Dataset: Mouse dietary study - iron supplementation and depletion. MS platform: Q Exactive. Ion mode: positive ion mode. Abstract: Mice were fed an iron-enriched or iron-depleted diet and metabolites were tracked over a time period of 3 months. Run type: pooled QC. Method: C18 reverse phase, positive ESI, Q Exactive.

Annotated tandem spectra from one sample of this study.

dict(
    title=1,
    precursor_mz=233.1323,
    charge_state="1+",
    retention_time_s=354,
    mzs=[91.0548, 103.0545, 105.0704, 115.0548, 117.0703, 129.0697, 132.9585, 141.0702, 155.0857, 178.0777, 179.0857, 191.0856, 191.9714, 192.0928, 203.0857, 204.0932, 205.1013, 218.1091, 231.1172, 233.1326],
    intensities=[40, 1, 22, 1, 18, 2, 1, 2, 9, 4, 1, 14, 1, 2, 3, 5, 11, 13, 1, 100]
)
The ion is C18H17+.
Peak formulas, by exact mass: 233.1326: C18H17+ precursor; 218.1091: C17H14+•; 205.1013: C16H13+ (loss of C2H4); 204.0932: C16H12+•; 203.0857: C16H11+ (loss of C2H6); 191.0856: C15H11+ (loss of C3H6); 155.0857: C12H11+ (loss of C6H6); 141.0702: C11H9+ (loss of C7H8); 129.0697: C10H9+; 117.0703: C9H9+; 105.0704: C8H9+; 91.0548: C7H7+

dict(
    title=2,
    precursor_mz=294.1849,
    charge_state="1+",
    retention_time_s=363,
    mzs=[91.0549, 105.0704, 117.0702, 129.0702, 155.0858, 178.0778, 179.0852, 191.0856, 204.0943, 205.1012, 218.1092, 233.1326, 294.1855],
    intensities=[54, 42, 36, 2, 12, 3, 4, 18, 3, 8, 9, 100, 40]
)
The ion is C20H24NO+. Class: Dibenzocycloheptenes.
Peak formulas, by exact mass: 294.1855: C20H24NO+ precursor; 233.1326: C18H17+ (loss of C2H7NO); 205.1012: C16H13+ (loss of C4H11NO); 191.0856: C15H11+; 179.0852: C14H11+; 155.0858: C12H11+; 117.0702: C9H9+; 105.0704: C8H9+; 91.0549: C7H7+

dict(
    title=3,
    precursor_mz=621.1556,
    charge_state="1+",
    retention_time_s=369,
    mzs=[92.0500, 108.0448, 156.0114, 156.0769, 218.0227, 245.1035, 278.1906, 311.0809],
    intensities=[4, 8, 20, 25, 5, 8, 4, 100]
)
The ion is C24H29N8O8S2+. Class: Benzene and substituted derivatives.
Peak formulas, by exact mass: 156.0769: C6H10N3O2+; 156.0114: C6H6NO2S+; 108.0448: C6H6NO+; 92.0500: C6H6N+

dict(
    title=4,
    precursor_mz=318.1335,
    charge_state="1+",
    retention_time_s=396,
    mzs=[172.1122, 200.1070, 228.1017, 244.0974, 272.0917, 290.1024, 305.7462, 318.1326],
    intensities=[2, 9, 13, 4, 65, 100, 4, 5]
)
Ion C17H20NO5+, likely [M+H]+ of C17H19NO5; structure open.
Peak formulas, by exact mass: 318.1326: C17H20NO5+ precursor; 290.1024: C15H16NO5+ (loss of C2H4); 272.0917: C15H14NO4+ (loss of C2H6O); 228.1017: C14H14NO2+ (loss of C3H6O3); 200.1070: C13H14NO+

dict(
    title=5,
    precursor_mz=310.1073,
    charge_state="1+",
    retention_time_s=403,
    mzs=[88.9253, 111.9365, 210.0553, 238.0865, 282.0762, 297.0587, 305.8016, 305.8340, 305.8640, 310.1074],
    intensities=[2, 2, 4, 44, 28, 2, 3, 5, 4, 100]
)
The ion is C18H16NO4+.
Peak formulas, by exact mass: 310.1074: C18H16NO4+ precursor; 282.0762: C16H12NO4+ (loss of C2H4); 238.0865: C15H12NO2+ (loss of C3H4O2); 210.0553: C13H8NO2+
Candidates for C18H15NO4 [M+H]+, with the chance of each: ethyl 4-(1,3-dioxo-4H-isoquinolin-2-yl)benzoate, CCOC(=O)c1ccc(N2C(=O)Cc3ccccc3C2=O)cc1: 4%; ethyl 2-(4-hydroxyphenyl)-4-oxoquinoline-1-carboxylate, CCOC(=O)n1c(-c2ccc(O)cc2)cc(=O)c2ccccc21: 3%; ethyl N-(2-oxo-3-phenylchromen-7-yl)carbamate, CCOC(=O)Nc1ccc2cc(-c3ccccc3)c(=O)oc2c1: 3%; something else: 90%

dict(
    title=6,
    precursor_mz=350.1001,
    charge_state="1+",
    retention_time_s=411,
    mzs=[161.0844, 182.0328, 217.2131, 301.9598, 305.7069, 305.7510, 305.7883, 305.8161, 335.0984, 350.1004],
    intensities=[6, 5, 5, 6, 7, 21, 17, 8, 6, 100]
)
Unknown.

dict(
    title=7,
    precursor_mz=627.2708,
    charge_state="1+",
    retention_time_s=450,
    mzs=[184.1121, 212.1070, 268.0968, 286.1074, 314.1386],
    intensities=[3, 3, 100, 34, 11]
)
The ion is C36H39N2O8+. Class: Coumarins and derivatives.
Peak formulas, by exact mass: 314.1386: C18H20NO4+; 286.1074: C16H16NO4+; 268.0968: C16H14NO3+
Candidates for C18H19NO4 [2M+H]+, with the chance of each: Coumarin 314, CCOC(=O)c1cc2cc3c4c(c2oc1=O)CCCN4CCC3: 30%; something else: 70%
